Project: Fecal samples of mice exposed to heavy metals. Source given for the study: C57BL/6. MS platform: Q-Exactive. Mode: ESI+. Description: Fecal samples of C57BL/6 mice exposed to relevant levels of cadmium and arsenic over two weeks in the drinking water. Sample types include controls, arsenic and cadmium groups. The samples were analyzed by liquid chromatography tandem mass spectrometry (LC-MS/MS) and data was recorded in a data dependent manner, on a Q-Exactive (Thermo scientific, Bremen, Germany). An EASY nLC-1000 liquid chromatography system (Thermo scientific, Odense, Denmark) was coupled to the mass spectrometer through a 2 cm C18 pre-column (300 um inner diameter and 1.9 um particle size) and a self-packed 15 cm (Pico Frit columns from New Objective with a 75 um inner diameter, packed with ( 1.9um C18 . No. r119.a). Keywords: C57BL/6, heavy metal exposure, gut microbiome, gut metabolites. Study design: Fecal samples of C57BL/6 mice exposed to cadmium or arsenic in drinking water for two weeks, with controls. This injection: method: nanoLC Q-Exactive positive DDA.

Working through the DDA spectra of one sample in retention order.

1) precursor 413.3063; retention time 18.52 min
• 81.071; 9% <C6H9+>
• 95.086; 11% <C7H11+>
• 97.102; 9% <C7H13+>
• 109.102; 10% <C8H13+>
• 121.029; 35% <C7H5O2+>
• 121.102; 6% <C9H13+>
• 133.102; 6% <C10H13+>
• 145.102; 7% <C11H13+>
• 159.117; 10% <C12H15+>
• 269.192; 8% <C19H25O+>
• 319.078; 21%
• 331.190; 9%
• 395.297; 60% <C27H39O2+ loss of H2O>
• 413.309; 100% <precursor>
Interpretation: Composition C27H41O3+; not identified further. Estimated probability 1.00.
Possible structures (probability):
Calcipotriol, C=C1C(=CC=C2CCCC3(C)C2CCC3C(C)C=CC(O)C2CC2)CC(O)CC1O as [M+H]+: 36%
CC(CCCC(C)C1CCC2C3C(O)CC4=CC(=O)CCC4(C)C3CCC12C)C(=O)O as [M+H-H2O]+: 10%
something else: 54%

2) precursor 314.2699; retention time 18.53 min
• 57.071; 15% <C4H9+>
• 69.071; 15% <C5H9+>
• 81.071; 27% <C6H9+>
• 95.050; 18% <C6H7O+>
• 95.086; 23% <C7H11+>
• 109.102; 59% <C8H13+>
• 121.102; 15% <C9H13+>
• 123.118; 20% <C9H15+>
• 137.097; 15% <C9H13O+>
• 149.133; 22% <C11H17+>
• 221.191; 16% <C15H25O+ loss of C3H11NO2>
• 243.211; 17% <C18H27+ loss of H9NO3>
• 261.223; 15% <C18H29O+ loss of 2 H2O + NH3>
• 279.233; 100% <C18H31O2+ loss of H2O + NH3>
Interpretation: C18H36NO3+; most likely C18H32O3 as [M+NH4]+. No structure assigned. Estimated probability 0.97.

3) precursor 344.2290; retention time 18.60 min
• 81.071; 7% <C6H9+>
• 89.061; 100% <C4H9O2+>
• 95.086; 8% <C7H11+>
• 97.066; 5% <C6H9O+>
• 109.102; 5% <C8H13+>
• 121.102; 5% <C9H13+>
• 133.086; 68% <C6H13O3+>
• 176.830; 4%
• 177.113; 4% <C8H17O4+>
• 327.078; 38%
• 334.407; 5%
• 336.287; 4%
Interpretation: [M+NH4]+ of C14H30O8: heptaethylene glycol, OCCOCCOCCOCCOCCOCCOCCO, or an isomer much like it. Likely class: Organooxygen compounds. Estimated probability 0.91.
Possible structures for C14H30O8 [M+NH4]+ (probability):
heptaethylene glycol, OCCOCCOCCOCCOCCOCCOCCO: 43%
something else: 57%

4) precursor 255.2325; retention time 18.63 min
• 57.071; 88% <C4H9+>
• 67.055; 54% <C5H7+>
• 69.071; 83% <C5H9+>
• 71.086; 67% <C5H11+>
• 81.071; 85% <C6H9+>
• 83.086; 91% <C6H11+>
• 93.071; 48% <C7H9+>
• 95.086; 100% <C7H11+>
• 97.102; 58% <C7H13+>
• 107.086; 40% <C8H11+>
• 109.102; 61% <C8H13+>
• 121.102; 68% <C9H13+>
• 135.117; 67% <C10H15+>
• 149.133; 48%
Interpretation: Composition C16H31O2+; not identified further. Estimated probability 1.00.

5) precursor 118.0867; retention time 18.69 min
• 55.055; 7% <C4H7+ loss of CH5NO2>
• 59.050; 3%
• 60.045; 21% <C2H6NO+ loss of C3H6O>
• 72.082; 100% <C4H10N+ loss of CH2O2>
• 77.006; 3%
• 87.078; 3%
• 91.055; 48%
• 95.017; 14%
• 101.060; 14% <C5H9O2+ loss of NH3>
• 118.087; 24% <precursor>
Interpretation: Composition C5H12NO2+; not identified further. Estimated probability 0.99.

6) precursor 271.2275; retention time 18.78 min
• 57.071; 41% <C4H9+>
• 67.055; 32% <C5H7+>
• 69.071; 86% <C5H9+>
• 71.050; 78% <C4H7O+>
• 81.071; 73% <C6H9+>
• 83.086; 68% <C6H11+>
• 85.066; 56% <C5H9O+>
• 95.086; 100% <C7H11+>
• 97.102; 80% <C7H13+>
• 109.102; 93% <C8H13+>
• 111.117; 44% <C8H15+>
• 123.118; 49% <C9H15+>
• 135.117; 42% <C10H15+>
• 217.196; 31% <C16H25+ loss of 3 H2O>
Interpretation: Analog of FA 18:2;O; mass difference -26.0157, -C2H2. Formula C16H30O3, [M+H]+. Suggests C2H2 fewer. The formula is firmer than the structure.

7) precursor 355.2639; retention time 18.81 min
• 81.071; 36% <C6H9+>
• 95.017; 8%
• 95.086; 14% <C7H11+>
• 97.102; 8% <C7H13+>
• 105.070; 9% <C8H9+>
• 107.086; 11% <C8H11+>
• 109.102; 14% <C8H13+>
• 111.081; 28% <C7H11O+>
• 119.086; 8% <C9H11+>
• 121.102; 10% <C9H13+>
• 131.088; 12%
• 147.118; 14% <C11H15+>
• 159.118; 10% <C12H15+>
• 355.266; 100% <precursor>
Interpretation: Composition C24H35O2+; not identified further. Estimated probability 0.97.

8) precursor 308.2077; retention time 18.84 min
• 55.055; 9% <C4H7+>
• 63.009; 16% <CH3O3+>
• 73.066; 37% <C4H9O+>
• 81.070; 3%
• 95.086; 3%
• 117.055; 100% <C5H9O3+>
• 179.055; 21% <C6H11O6+>
Interpretation: Composition C14H30NO6+; not identified further. Estimated probability 0.99.
